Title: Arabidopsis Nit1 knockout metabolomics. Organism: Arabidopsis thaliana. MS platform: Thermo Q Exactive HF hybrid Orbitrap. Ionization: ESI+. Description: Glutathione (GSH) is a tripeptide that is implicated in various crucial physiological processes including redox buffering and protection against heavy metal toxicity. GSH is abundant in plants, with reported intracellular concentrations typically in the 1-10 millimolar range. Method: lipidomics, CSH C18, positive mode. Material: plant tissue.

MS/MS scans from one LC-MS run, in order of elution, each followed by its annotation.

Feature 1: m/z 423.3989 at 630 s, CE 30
81.0700 42 C6H9+
95.0857 75 C7H11+
107.0857 36 C8H11+
109.1013 69 C8H13+
121.1014 37
123.1170 44 C9H15+
135.1170 40 C10H15+
147.1171 21 C11H15+
149.1328 52 C11H17+
163.1484 40 C12H19+
177.1639 33 C13H21+
203.1797 37 C15H23+
217.1952 22 C16H25+
423.3990 100 precursor
Interpretation: Composition C31H51+; not identified further. Confidence 0.92.

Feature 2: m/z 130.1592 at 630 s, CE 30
74.0965 11 C4H12N+
84.0444 1
86.0964 1
88.1122 50 C5H14N+
130.1592 100 precursor
Interpretation: Composition C8H20N+; not identified further. Confidence 1.00.

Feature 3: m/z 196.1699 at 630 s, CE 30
81.0698 1 C6H9+
84.0446 1 C4H6NO+
95.0855 1 C7H11+
196.1698 100 precursor
Interpretation: Composition C12H22NO+; not identified further. Confidence 1.00.

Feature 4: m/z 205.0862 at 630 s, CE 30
121.0287 2
149.0235 100 C8H5O3+
Interpretation: Composition C12H13O3+; not identified further. Confidence 0.97.

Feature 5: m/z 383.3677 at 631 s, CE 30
81.0700 13 C6H9+
95.0857 17 C7H11+
97.1014 8 C7H13+
109.1013 17 C8H13+
121.1014 8
123.1170 8 C9H15+
135.1170 19 C10H15+
147.1170 27 C11H15+
149.1327 11 C11H17+
161.1326 26 C12H17+
175.1484 12 C13H19+
215.1796 8 C16H23+
243.2108 8 C18H27+
383.3676 100 precursor
Interpretation: Composition C28H47+; not identified further. Confidence 1.00.

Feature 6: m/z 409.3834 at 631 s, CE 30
81.0700 27 C6H9+
95.0857 34 C7H11+
97.1013 25 C7H13+
109.1014 36 C8H13+
121.1015 23
123.1170 19 C9H15+
147.1172 19 C11H15+
149.1327 21 C11H17+
161.1329 20 C12H17+
163.1480 21 C12H19+
175.1486 19 C13H19+
229.1953 24 C17H25+
311.2739 20 C23H35+
409.3833 100 precursor
Interpretation: Composition C30H49+; not identified further. Confidence 1.00.

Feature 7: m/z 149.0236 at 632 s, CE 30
93.0337 2 C6H5O+
111.0441 2
121.0285 23 C7H5O2+
121.0396 5
149.0236 100 precursor
Interpretation: Composition C8H5O3+; not identified further. Confidence 1.00.

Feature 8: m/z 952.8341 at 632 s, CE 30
79.0544 32 C6H7+
81.0700 92 C6H9+
83.0857 30 C6H11+
93.0701 40 C7H9+
95.0857 91 C7H11+
107.0857 30 C8H11+
109.1014 45 C8H13+
121.1013 43
135.1170 32 C10H15+
625.5193 100 C41H69O4+
627.5355 85 C41H71O4+
629.5501 25 C41H73O4+
655.5672 44 C43H75O4+
657.5823 68 C43H77O4+
Interpretation: Level 3: TG 58:6 | C61H106O6 | [M+NH4]+.
